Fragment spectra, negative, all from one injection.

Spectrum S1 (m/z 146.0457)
55.0663	178
89.0095	186
102.0557	999	C4H8NO2- (CO2 lost)
128.0349	335	C5H6NO3- (H2O lost)
Ion formula C5H8NO4-; adduct and structure open. Estimated probability 1.00. Elutes at 4.7 min. Collision energy 35.

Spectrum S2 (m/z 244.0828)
59.0135	748	C2H3O2- (C8H11NO4 lost)
60.0169	65
68.0165	64
75.0497	70
84.0449	96	C4H6NO- (C6H8O5 lost)
84.9239	60
92.9275	119
94.9246	144
96.0449	124	C5H6NO- (C5H8O5 lost)
97.0290	76	C5H5O2- (C5H9NO4 lost)
97.9550	64
102.0557	999	C4H8NO2- (C6H6O4 lost)
115.0396	442	C5H7O3- (C5H7NO3 lost)
128.0349	875	C5H6NO3- (C5H8O3 lost)
138.8186	63
140.0709	142	C7H10NO2- (C3H4O4 lost)
146.0454	429	C5H8NO4- (C5H6O2 lost)
166.1789	70
200.0919	128	C9H14NO4- (CO2 lost)
226.0724	60	C10H12NO5- (H2O lost)
234.8938	70
244.0820	113	C10H14NO6- (precursor)
Ion formula C10H14NO6-; adduct and structure open. Estimated probability 1.00. Elutes at 4.9 min. Collision energy 35.

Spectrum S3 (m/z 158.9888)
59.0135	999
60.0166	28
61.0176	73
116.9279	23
No annotation. Elutes at 3.3 min. Collision energy 35.

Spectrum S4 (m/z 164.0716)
61.0122	47
72.0087	462	C2H2NO2- (C7H8 lost)
91.0549	63	C7H7- (*Cc1ccccc1)
114.1018	51
119.0465	49
147.0448	999	C9H7O2- (NH3 lost)
147.9642	55
164.0712	426	C9H10NO2- (precursor)
C9H11NO2, seen as [M-H]-; assigned to Phenylalanine, NC(Cc1ccccc1)C(=O)O. Estimated probability 0.96. Elutes at 4.7 min. Collision energy 35.
Chance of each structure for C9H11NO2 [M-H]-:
- Phenylalanine, NC(Cc1ccccc1)C(=O)O, p=96%
- something else, p=4%

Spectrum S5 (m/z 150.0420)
66.0094	490
78.0094	38	C3N3- (C2H4N2O lost)
82.0408	24	C3H4N3- (C2N2O lost)
90.0096	36	C4N3- (CH4N2O lost)
107.0360	76	C4H3N4- (HNCO lost)
108.0200	62	C4H2N3O- (CH2N2 lost)
126.0305	199
133.0152	999
150.0417	254	C5H4N5O- (precursor)
[M-H]-, C5H5N5O, Nc1nc2nc[nH]c2c(=O)[nH]1, guanine [level 2] Stereochemistry is not determined. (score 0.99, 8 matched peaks). Elutes at 3.7 min. Collision energy 35.

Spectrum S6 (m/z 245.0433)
59.0135	122	C2H3O2- (C4H11O6P lost)
78.9587	999	O3P- (C6H14O5 lost)
96.9692	78	H2O4P- (C6H12O4 lost)
152.9955	693	C3H6O5P- (C3H8O3 lost)
171.0060	275	C3H8O6P- (C3H6O2 lost)
245.0428	381	C6H14O8P- (precursor)
Ion formula C6H14O8P-; adduct and structure open. Estimated probability 1.00. Elutes at 4.6 min. Collision energy 35.

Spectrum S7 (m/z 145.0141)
57.0341	215	C3H5O- (C2O4 lost)
59.0135	999	C2H3O2- (C3H2O3 lost)
95.8734	126
101.0240	276	C4H5O3- (CO2 lost)
132.0589	146
Ion formula C5H5O5-; adduct and structure open. Estimated probability 1.00. Elutes at 4.2 min. Collision energy 35.

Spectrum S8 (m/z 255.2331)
59.0135	168	C2H3O2- (C14H28 lost)
67.0898	12
74.9827	14
75.0622	12
86.1158	14
94.9390	12
114.0129	13
137.8292	14
219.8448	147
255.2326	999	C16H31O2- (precursor)
Ion formula C16H31O2-; adduct and structure open. Estimated probability 0.95. Elutes at 3.5 min. Collision energy 35.
Chance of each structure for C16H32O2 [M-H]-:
- Tetradecyl acetate, CCCCCCCCCCCCCCOC(C)=O, p=13%
- tetradecan-2-yl acetate, CCCCCCCCCCCCC(C)OC(C)=O, p=4%
- tetradecan-6-yl acetate, CCCCCCCCC(CCCCC)OC(C)=O, p=3%
- something else, p=80%

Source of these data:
Source: Vibrio cholerae
Acquired on: Thermo Fusion Orbitrap
Material: bacterial cells
Method: hilic neg
Strain: N16961 background
Sample: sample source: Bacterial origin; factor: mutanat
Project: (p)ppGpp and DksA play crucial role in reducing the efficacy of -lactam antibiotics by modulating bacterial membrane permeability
